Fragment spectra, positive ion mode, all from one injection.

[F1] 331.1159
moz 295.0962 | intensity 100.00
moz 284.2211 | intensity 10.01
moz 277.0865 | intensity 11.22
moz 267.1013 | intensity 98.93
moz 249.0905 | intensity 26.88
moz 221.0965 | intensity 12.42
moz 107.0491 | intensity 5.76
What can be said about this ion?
Likely formula C18H18O6 ([M+H]+, ion C18H19O6+). Estimated probability 0.88. RT 3.9 min.
Peak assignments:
107.0491 = C7H7O+
221.0965 = C16H13O+
249.0905 = C17H13O2+ (CH6O4 lost)
267.1013 = C17H15O3+ (CH2O2 + H2O lost)
277.0865 = C18H13O3+ (3 H2O lost)
295.0962 = C18H15O4+ (2 H2O lost)
Structure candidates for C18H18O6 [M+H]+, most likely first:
0.26 O=C(O)CCc1ccc(O)c(-c2cc(CCC(=O)O)ccc2O)c1
0.08 O=C(O)CCc1ccc(Oc2cc(CCC(=O)O)ccc2O)cc1
0.66 not listed

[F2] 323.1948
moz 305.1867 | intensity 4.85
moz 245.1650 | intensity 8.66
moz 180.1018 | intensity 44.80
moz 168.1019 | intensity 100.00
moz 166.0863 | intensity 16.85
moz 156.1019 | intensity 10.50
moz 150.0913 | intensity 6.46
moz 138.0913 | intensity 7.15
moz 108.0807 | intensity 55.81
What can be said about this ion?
Tentative composition C17H27N2O4+. Estimated probability 0.64. RT 3.9 min.
Peak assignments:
108.0807 = C7H10N+
138.0913 = C8H12NO+
150.0913 = C9H12NO+
156.1019 = C8H14NO2+
166.0863 = C9H12NO2+
168.1019 = C9H14NO2+
180.1018 = C10H14NO2+
245.1650 = C15H21N2O+ (C2H6O3 lost)
305.1867 = C17H25N2O3+ (H2O lost)

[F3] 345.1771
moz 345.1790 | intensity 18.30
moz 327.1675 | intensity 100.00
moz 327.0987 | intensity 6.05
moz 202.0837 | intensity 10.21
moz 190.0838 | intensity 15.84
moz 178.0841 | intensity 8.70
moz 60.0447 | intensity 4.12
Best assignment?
The ion is C14H25N4O6+. May be an in-source fragment. Estimated probability 0.93. RT 3.9 min.
Peak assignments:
60.0447 = C2H6NO+
327.1675 = C14H23N4O5+ (H2O lost)
345.1790 = precursor

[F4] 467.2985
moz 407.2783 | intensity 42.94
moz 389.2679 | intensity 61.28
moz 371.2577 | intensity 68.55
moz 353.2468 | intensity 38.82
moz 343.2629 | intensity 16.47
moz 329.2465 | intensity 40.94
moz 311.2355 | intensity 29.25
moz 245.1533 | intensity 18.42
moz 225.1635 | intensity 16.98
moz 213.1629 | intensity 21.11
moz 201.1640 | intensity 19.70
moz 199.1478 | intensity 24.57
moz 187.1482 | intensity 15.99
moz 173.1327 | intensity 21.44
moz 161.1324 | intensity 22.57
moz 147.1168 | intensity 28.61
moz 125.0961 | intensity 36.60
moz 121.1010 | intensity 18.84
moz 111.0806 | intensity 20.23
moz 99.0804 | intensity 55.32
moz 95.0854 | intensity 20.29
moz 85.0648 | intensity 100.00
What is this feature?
The ion is C26H43O7+. Estimated probability 0.93. RT 3.9 min.
Peak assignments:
85.0648 = C5H9O+
95.0854 = C7H11+
99.0804 = C6H11O+
111.0806 = C7H11O+
121.1010 = C9H13+
125.0961 = C8H13O+
147.1168 = C11H15+
161.1324 = C12H17+
173.1327 = C13H17+
187.1482 = C14H19+
199.1478 = C15H19+
201.1640 = C15H21+
213.1629 = C16H21+
225.1635 = C17H21+
245.1533 = C16H21O2+
329.2465 = C22H33O2+
343.2629 = C23H35O2+
353.2468 = C24H33O2+
371.2577 = C24H35O3+ (C2H8O4 lost)
389.2679 = C24H37O4+ (C2H6O3 lost)
407.2783 = C24H39O5+ (C2H4O2 lost)

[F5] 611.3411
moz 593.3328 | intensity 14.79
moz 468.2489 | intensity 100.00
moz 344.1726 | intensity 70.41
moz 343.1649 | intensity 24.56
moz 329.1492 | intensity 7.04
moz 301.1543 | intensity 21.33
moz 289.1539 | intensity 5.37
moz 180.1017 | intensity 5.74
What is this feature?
Likely formula C33H46N4O7 ([M+H]+, ion C33H47N4O7+). Likely class: Tetrapyrroles and derivatives. Estimated probability 0.94. RT 3.9 min.
Peak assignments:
180.1017 = C10H14NO2+
289.1539 = C16H21N2O3+
301.1543 = C17H21N2O3+
329.1492 = C18H21N2O4+
343.1649 = C19H23N2O4+
344.1726 = C19H24N2O4+•
468.2489 = C26H34N3O5+
593.3328 = C33H45N4O6+ (H2O lost)

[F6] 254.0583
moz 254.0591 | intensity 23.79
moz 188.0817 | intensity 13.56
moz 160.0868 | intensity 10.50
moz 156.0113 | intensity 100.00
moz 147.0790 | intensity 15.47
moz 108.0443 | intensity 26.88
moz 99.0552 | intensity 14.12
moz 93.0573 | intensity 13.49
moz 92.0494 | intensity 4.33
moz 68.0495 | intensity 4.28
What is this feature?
Likely formula C10H11N3O3S ([M+H]+, ion C10H12N3O3S+). Estimated probability 1.00. RT 4.0 min.
Peak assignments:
68.0495 = C4H6N+
92.0494 = C6H6N+
93.0573 = C6H7N+•
99.0552 = C4H7N2O+
108.0443 = C6H6NO+
147.0790 = C8H9N3+•
156.0113 = C6H6NO2S+ (C4H6N2O lost)
160.0868 = C9H10N3+ (CH2O3S lost)
188.0817 = C10H10N3O+ (H2O2S lost)
254.0591 = precursor

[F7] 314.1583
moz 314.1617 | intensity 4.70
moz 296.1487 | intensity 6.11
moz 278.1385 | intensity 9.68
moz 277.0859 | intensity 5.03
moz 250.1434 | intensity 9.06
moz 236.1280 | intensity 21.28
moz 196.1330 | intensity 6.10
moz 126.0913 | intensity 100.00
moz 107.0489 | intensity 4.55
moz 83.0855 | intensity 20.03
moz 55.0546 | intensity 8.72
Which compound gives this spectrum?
The ion is C15H24NO6+. Estimated probability 0.97. RT 4.0 min.
Peak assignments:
55.0546 = C4H7+
83.0855 = C6H11+
107.0489 = C7H7O+
126.0913 = C7H12NO+
196.1330 = C11H18NO2+
236.1280 = C13H18NO3+ (C2H6O3 lost)
250.1434 = C14H20NO3+ (CH2O2 + H2O lost)
278.1385 = C15H20NO4+ (2 H2O lost)
296.1487 = C15H22NO5+ (H2O lost)
314.1617 = precursor

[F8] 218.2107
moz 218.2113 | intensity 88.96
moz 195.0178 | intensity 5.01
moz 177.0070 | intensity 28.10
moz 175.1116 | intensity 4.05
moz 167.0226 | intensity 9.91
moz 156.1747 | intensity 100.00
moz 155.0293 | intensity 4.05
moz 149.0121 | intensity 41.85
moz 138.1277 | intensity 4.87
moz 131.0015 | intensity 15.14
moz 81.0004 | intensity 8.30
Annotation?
Likely formula C12H27NO2 ([M+H]+, ion C12H28NO2+). Likely class: Organonitrogen compounds. Estimated probability 0.98. RT 4.0 min.
Peak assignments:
138.1277 = C9H16N+ (C3H12O2 lost)
156.1747 = C10H22N+ (C2H6O2 lost)
218.2113 = precursor
Structure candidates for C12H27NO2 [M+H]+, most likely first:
0.29 2-[2-(octylamino)ethoxy]ethanol, CCCCCCCCNCCOCCO
0.71 not listed

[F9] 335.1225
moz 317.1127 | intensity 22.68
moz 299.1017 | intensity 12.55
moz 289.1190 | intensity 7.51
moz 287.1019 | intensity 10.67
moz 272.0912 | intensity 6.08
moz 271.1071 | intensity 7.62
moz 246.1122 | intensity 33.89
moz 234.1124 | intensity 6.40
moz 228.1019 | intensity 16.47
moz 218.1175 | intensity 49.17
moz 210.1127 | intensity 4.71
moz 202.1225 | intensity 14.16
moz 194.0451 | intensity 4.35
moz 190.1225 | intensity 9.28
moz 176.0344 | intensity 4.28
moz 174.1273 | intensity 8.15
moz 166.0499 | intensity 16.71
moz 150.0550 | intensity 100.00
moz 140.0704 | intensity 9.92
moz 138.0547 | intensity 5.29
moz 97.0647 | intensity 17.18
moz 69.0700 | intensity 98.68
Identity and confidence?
The ion is C16H19N2O6+. Estimated probability 0.95. RT 4.0 min.
Peak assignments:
69.0700 = C5H9+
97.0647 = C6H9O+
138.0547 = C7H8NO2+
140.0704 = C7H10NO2+
150.0550 = C8H8NO2+
166.0499 = C8H8NO3+
174.1273 = C12H16N+
176.0344 = C9H6NO3+
190.1225 = C12H16NO+
194.0451 = C9H8NO4+
202.1225 = C13H16NO+
210.1127 = C11H16NO3+
218.1175 = C13H16NO2+
228.1019 = C14H14NO2+
234.1124 = C13H16NO3+
246.1122 = C14H16NO3+ (C2H3NO3 lost)
271.1071 = C15H15N2O3+ (CH2O2 + H2O lost)
272.0912 = C15H14NO4+ (CH5NO2 lost)
287.1019 = C15H15N2O4+ (CH4O2 lost)
289.1190 = C15H17N2O4+ (CH2O2 lost)
299.1017 = C16H15N2O4+ (2 H2O lost)
317.1127 = C16H17N2O5+ (H2O lost)

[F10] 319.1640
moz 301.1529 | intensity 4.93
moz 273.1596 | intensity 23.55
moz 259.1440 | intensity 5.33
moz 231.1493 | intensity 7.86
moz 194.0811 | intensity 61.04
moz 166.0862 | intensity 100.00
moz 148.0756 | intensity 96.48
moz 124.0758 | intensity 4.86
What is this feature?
Likely formula C17H22N2O4 ([M+H]+, ion C17H23N2O4+). Estimated probability 0.94. RT 4.0 min.
Peak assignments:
124.0758 = C7H10NO+
148.0756 = C9H10NO+
166.0862 = C9H12NO2+
194.0811 = C10H12NO3+
231.1493 = C14H19N2O+ (C3H4O3 lost)
259.1440 = C15H19N2O2+ (C2H4O2 lost)
273.1596 = C16H21N2O2+ (CH2O2 lost)

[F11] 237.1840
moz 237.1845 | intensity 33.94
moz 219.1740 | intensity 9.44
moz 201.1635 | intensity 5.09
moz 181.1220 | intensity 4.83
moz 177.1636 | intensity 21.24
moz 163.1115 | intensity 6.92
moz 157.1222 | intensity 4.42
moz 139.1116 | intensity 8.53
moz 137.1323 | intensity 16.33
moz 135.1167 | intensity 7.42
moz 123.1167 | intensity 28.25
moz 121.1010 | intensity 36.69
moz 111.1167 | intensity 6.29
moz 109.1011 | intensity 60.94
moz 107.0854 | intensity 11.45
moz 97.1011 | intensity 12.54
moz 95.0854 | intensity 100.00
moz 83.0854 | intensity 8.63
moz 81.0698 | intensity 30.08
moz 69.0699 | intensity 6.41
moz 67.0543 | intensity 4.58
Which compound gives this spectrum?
The ion is C15H25O2+. Estimated probability 1.00. RT 4.0 min.
Peak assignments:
67.0543 = C5H7+
69.0699 = C5H9+
81.0698 = C6H9+
83.0854 = C6H11+
95.0854 = C7H11+
97.1011 = C7H13+
107.0854 = C8H11+
109.1011 = C8H13+
111.1167 = C8H15+
121.1010 = C9H13+
123.1167 = C9H15+
135.1167 = C10H15+
137.1323 = C10H17+
139.1116 = C9H15O+ (C6H10O lost)
157.1222 = C9H17O2+ (C6H8 lost)
163.1115 = C11H15O+ (C4H10O lost)
177.1636 = C13H21+ (C2H4O2 lost)
181.1220 = C11H17O2+ (C4H8 lost)
201.1635 = C15H21+ (2 H2O lost)
219.1740 = C15H23O+ (H2O lost)
237.1845 = precursor

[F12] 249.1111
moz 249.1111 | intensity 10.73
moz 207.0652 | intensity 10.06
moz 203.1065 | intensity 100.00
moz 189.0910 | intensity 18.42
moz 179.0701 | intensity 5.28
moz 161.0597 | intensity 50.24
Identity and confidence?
Likely formula C14H16O4 ([M+H]+, ion C14H17O4+). Estimated probability 0.71. RT 4.0 min.
Peak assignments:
161.0597 = C10H9O2+ (C4H8O2 lost)
179.0701 = C10H11O3+ (C4H6O lost)
189.0910 = C12H13O2+ (C2H4O2 lost)
203.1065 = C13H15O2+ (CH2O2 lost)
207.0652 = C11H11O4+ (C3H6 lost)
249.1111 = precursor

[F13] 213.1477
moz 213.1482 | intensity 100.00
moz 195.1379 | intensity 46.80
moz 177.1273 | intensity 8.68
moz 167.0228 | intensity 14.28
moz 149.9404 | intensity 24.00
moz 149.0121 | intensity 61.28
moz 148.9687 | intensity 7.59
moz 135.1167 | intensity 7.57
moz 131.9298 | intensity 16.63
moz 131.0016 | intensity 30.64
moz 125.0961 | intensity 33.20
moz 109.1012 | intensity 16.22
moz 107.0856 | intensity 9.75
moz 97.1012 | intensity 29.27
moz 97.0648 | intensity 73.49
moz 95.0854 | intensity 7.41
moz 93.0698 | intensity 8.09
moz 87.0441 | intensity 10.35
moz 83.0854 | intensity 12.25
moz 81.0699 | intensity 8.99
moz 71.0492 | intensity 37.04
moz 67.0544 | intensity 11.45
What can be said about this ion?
The ion is C12H21O3+. Estimated probability 1.00. RT 4.1 min.
Peak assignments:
67.0544 = C5H7+
71.0492 = C4H7O+
81.0699 = C6H9+
83.0854 = C6H11+
87.0441 = C4H7O2+
93.0698 = C7H9+
95.0854 = C7H11+
97.0648 = C6H9O+
97.1012 = C7H13+
107.0856 = C8H11+
109.1012 = C8H13+
125.0961 = C8H13O+ (C4H8O2 lost)
135.1167 = C10H15+ (C2H6O3 lost)
177.1273 = C12H17O+ (2 H2O lost)
195.1379 = C12H19O2+ (H2O lost)
213.1482 = precursor

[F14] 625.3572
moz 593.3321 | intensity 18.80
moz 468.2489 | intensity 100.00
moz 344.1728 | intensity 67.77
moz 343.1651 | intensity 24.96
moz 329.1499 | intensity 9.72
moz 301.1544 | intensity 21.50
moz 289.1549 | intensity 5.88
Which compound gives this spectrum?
Likely formula C34H48N4O7 ([M+H]+, ion C34H49N4O7+). Estimated probability 0.97. RT 4.1 min.
Peak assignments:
289.1549 = C16H21N2O3+
301.1544 = C17H21N2O3+
329.1499 = C18H21N2O4+
343.1651 = C19H23N2O4+
344.1728 = C19H24N2O4+•
468.2489 = C26H34N3O5+
593.3321 = C33H45N4O6+ (CH4O lost)

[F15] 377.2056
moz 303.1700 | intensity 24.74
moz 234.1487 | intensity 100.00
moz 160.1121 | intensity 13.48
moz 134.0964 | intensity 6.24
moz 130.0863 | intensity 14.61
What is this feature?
C20H28N2O5, seen as [M+H]+. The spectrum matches Enalapril, CCOC(=O)C(CCc1ccccc1)NC(C)C(=O)N1CCCC1C(=O)O (MSI level 2). RT 4.1 min.
Peak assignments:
130.0863 = C6H12NO2+
134.0964 = C9H12N+
160.1121 = C11H14N+
234.1487 = C14H20NO2+ (*C(C)NC(CCc1ccccc1)C(=O)OCC)
303.1700 = C17H23N2O3+ (*C(CCc1ccccc1)NC(C)C(=O)N1CCCC1C(=O)O)

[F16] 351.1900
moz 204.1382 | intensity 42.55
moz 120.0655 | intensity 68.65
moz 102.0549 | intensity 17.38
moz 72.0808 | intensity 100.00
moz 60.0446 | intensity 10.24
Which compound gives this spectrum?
Likely formula C18H26N2O5 ([M+H]+, ion C18H27N2O5+). Likely class: Carboxylic acids and derivatives. Estimated probability 0.98. RT 4.1 min.
Peak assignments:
60.0446 = C2H6NO+
72.0808 = C4H10N+
102.0549 = C4H8NO2+
120.0655 = C4H10NO3+
204.1382 = C13H18NO+

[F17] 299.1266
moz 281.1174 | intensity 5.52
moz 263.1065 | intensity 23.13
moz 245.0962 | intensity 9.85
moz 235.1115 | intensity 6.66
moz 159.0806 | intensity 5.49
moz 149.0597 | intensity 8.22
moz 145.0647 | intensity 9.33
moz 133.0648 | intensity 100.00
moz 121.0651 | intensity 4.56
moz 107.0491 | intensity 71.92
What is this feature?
[M+H]+ of Enterolactone (C18H18O4); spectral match. O=C1OCC(Cc2cccc(O)c2)C1Cc1cccc(O)c1 Regioisomers cannot be ruled out by MS2. Compound class: Lignans, neolignans and related compounds > Furanoid lignans. RT 4.1 min.
Peak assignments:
107.0491 = C7H7O+ (*Cc1cccc(O)c1)
121.0651 = C8H9O+
133.0648 = C9H9O+
145.0647 = C10H9O+
149.0597 = C9H9O2+
159.0806 = C11H11O+
235.1115 = C17H15O+ (CH2O2 + H2O lost)
245.0962 = C18H13O+ (3 H2O lost)
263.1065 = C18H15O2+ (2 H2O lost)
281.1174 = C18H17O3+ (H2O lost)

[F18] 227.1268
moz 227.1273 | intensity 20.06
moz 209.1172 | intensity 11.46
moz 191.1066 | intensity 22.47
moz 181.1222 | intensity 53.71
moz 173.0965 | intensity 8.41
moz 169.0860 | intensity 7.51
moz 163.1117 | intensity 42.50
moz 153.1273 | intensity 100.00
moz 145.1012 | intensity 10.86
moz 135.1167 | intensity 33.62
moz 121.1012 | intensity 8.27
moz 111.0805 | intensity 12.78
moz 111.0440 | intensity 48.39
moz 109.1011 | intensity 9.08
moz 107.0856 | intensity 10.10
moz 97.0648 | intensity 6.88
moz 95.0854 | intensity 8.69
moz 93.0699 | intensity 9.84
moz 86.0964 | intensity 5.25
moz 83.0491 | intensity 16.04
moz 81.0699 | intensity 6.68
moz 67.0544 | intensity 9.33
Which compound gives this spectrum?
The ion is C12H19O4+. May be an in-source fragment. Estimated probability 1.00. RT 4.1 min.
Peak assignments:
67.0544 = C5H7+
81.0699 = C6H9+
83.0491 = C5H7O+
93.0699 = C7H9+
95.0854 = C7H11+
97.0648 = C6H9O+
107.0856 = C8H11+
109.1011 = C8H13+
111.0440 = C6H7O2+
111.0805 = C7H11O+
121.1012 = C9H13+
135.1167 = C10H15+ (C2H4O4 lost)
145.1012 = C11H13+ (CH6O4 lost)
153.1273 = C10H17O+ (C2H2O3 lost)
163.1117 = C11H15O+ (CH2O2 + H2O lost)
169.0860 = C9H13O3+ (C3H6O lost)
173.0965 = C12H13O+ (3 H2O lost)
181.1222 = C11H17O2+ (CH2O2 lost)
191.1066 = C12H15O2+ (2 H2O lost)
209.1172 = C12H17O3+ (H2O lost)
227.1273 = precursor

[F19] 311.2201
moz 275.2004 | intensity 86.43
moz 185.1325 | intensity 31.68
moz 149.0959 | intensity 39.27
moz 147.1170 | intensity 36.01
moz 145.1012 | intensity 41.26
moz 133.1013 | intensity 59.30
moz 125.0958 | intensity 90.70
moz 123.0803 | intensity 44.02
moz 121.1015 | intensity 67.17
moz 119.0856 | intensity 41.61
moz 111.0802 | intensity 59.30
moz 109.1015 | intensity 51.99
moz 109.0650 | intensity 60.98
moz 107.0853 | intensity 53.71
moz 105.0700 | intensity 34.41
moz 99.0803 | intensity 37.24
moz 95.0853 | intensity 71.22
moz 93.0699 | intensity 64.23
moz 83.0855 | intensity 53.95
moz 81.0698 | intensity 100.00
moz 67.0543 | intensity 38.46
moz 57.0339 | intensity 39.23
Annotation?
The ion is C18H31O4+. Estimated probability 1.00. RT 4.1 min.
Peak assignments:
57.0339 = C3H5O+
67.0543 = C5H7+
81.0698 = C6H9+
83.0855 = C6H11+
93.0699 = C7H9+
95.0853 = C7H11+
99.0803 = C6H11O+
105.0700 = C8H9+
107.0853 = C8H11+
109.0650 = C7H9O+
109.1015 = C8H13+
111.0802 = C7H11O+
119.0856 = C9H11+
121.1015 = C9H13+
123.0803 = C8H11O+
125.0958 = C8H13O+
133.1013 = C10H13+
145.1012 = C11H13+
147.1170 = C11H15+
149.0959 = C10H13O+
275.2004 = C18H27O2+ (2 H2O lost)

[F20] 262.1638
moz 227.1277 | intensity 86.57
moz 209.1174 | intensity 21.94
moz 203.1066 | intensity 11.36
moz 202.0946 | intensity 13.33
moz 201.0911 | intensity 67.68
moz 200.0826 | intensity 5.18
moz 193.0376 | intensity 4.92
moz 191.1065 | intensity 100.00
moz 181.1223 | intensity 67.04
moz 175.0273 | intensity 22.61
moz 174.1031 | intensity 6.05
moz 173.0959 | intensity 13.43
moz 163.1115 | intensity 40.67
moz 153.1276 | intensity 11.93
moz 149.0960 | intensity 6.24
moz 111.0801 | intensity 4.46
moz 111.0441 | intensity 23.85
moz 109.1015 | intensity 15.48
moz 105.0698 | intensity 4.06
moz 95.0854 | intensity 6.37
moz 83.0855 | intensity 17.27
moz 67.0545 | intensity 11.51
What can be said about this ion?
Likely formula C12H20O5 ([M+NH4]+, ion C12H24NO5+). Estimated probability 0.93. RT 4.1 min.
Peak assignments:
67.0545 = C5H7+
83.0855 = C6H11+
95.0854 = C7H11+
105.0698 = C8H9+
109.1015 = C8H13+
111.0441 = C6H7O2+
111.0801 = C7H11O+
149.0960 = C10H13O+
153.1276 = C10H17O+
163.1115 = C11H15O+ (CH9NO4 lost)
173.0959 = C12H13O+ (H11NO4 lost)
181.1223 = C11H17O2+ (CH7NO3 lost)
191.1065 = C12H15O2+ (H9NO3 lost)
209.1174 = C12H17O3+ (2 H2O + NH3 lost)
227.1277 = C12H19O4+ (H2O + NH3 lost)
Structure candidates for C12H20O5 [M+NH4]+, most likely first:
0.30 4-Oxododecanedioic acid, O=C(O)CCCCCCCC(=O)CCC(=O)O
0.04 6-Oxododecanedioic acid, O=C(O)CCCCCC(=O)CCCCC(=O)O
0.66 not listed

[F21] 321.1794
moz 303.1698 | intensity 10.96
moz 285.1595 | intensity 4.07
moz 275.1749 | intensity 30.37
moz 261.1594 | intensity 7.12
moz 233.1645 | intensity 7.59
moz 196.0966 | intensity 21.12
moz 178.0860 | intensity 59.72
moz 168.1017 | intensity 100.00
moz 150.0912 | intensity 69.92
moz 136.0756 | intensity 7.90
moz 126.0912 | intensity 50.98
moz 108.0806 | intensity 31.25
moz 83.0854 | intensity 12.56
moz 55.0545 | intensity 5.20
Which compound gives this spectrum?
Likely formula C17H24N2O4 ([M+H]+, ion C17H25N2O4+). Estimated probability 0.92. RT 4.2 min.
Peak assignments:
55.0545 = C4H7+
83.0854 = C6H11+
108.0806 = C7H10N+
126.0912 = C7H12NO+
136.0756 = C8H10NO+
150.0912 = C9H12NO+
168.1017 = C9H14NO2+
178.0860 = C10H12NO2+
196.0966 = C10H14NO3+
233.1645 = C14H21N2O+ (C3H4O3 lost)
261.1594 = C15H21N2O2+ (C2H4O2 lost)
275.1749 = C16H23N2O2+ (CH2O2 lost)
285.1595 = C17H21N2O2+ (2 H2O lost)
303.1698 = C17H23N2O3+ (H2O lost)

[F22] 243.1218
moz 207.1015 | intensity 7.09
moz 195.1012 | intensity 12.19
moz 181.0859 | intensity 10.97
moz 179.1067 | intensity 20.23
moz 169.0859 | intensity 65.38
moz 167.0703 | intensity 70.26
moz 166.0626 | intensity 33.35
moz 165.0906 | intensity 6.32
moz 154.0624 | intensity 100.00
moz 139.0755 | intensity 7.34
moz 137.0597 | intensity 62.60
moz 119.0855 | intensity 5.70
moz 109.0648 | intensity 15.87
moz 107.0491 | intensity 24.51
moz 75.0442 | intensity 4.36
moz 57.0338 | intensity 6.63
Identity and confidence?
Level 3: related to the [M+H]+ ion of Guaifenesin, COc1ccccc1OCC(O)CO, with +C2H4O (+44.0262 Da). That gives C12H18O5 ([M+H]+). The link is tentative. RT 4.2 min.
Peak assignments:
57.0338 = C3H5O+
75.0442 = C3H7O2+
107.0491 = C7H7O+
109.0648 = C7H9O+
137.0597 = C8H9O2+
139.0755 = C8H11O2+
154.0624 = C8H10O3+•
165.0906 = C10H13O2+ (C2H6O3 lost)
166.0626 = C9H10O3+•
167.0703 = C9H11O3+ (C3H8O2 lost)
169.0859 = C9H13O3+ (C3H6O2 lost)
179.1067 = C11H15O2+ (CH2O2 + H2O lost)
181.0859 = C10H13O3+ (C2H6O2 lost)
195.1012 = C11H15O3+ (CH4O2 lost)
207.1015 = C12H15O3+ (2 H2O lost)

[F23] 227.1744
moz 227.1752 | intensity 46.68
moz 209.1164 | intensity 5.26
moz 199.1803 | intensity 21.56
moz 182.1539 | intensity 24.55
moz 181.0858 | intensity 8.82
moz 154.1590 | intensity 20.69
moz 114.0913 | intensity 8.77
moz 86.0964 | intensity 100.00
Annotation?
Likely formula C12H22N2O2 ([M+H]+, ion C12H23N2O2+). Likely class: Carboxylic acids and derivatives. Estimated probability 0.95. RT 4.2 min.
Peak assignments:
86.0964 = C5H12N+
114.0913 = C6H12NO+
154.1590 = C10H20N+ (C2H3NO2 lost)
182.1539 = C11H20NO+ (CH3NO lost)
199.1803 = C11H23N2O+ (CO lost)
227.1752 = precursor
Structure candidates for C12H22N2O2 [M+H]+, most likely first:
0.51 Cyclo(L-leucyl-leucyl), CC(C)CC1NC(=O)C(CC(C)C)NC1=O
0.04 Cyclo-(Leu-Ile), CCC(C)C1N=C(O)C(CC(C)C)N=C1O
0.45 not listed

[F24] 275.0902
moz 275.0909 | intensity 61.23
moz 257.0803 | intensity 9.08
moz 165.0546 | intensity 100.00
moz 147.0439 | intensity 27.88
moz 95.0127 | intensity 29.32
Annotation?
The ion is C15H15O5+. Estimated probability 0.99. RT 4.2 min.
Peak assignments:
95.0127 = C5H3O2+
147.0439 = C9H7O2+
165.0546 = C9H9O3+
257.0803 = C15H13O4+ (H2O lost)
275.0909 = precursor

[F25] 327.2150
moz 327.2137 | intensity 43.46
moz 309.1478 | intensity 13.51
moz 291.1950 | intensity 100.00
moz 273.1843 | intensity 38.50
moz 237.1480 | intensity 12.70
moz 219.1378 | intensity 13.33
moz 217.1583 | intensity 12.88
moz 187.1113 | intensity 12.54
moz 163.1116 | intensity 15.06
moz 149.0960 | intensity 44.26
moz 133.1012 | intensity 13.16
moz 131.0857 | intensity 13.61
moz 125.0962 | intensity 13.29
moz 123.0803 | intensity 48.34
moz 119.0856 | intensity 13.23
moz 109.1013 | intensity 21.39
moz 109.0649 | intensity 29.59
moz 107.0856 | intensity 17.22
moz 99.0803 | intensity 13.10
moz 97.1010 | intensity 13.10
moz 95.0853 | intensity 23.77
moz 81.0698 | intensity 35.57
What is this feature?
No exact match. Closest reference: FA 18:2;O3 ([M+H-H2O]+ 311.2217), shifted by +15.9949 (+O). Ion formula C18H31O5+. The link is tentative. RT 4.2 min.
Peak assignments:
81.0698 = C6H9+
95.0853 = C7H11+
97.1010 = C7H13+
99.0803 = C6H11O+
107.0856 = C8H11+
109.0649 = C7H9O+
109.1013 = C8H13+
119.0856 = C9H11+
123.0803 = C8H11O+
125.0962 = C8H13O+
131.0857 = C10H11+
133.1012 = C10H13+
149.0960 = C10H13O+
163.1116 = C11H15O+
273.1843 = C18H25O2+ (3 H2O lost)
291.1950 = C18H27O3+ (2 H2O lost)
327.2137 = precursor

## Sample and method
Organism: Gorilla gorilla
Instrument: Q Exactive
Method: LC-MS/MS, Q Exactive, DDA
Extract: 50% methanol
Material: feces
Data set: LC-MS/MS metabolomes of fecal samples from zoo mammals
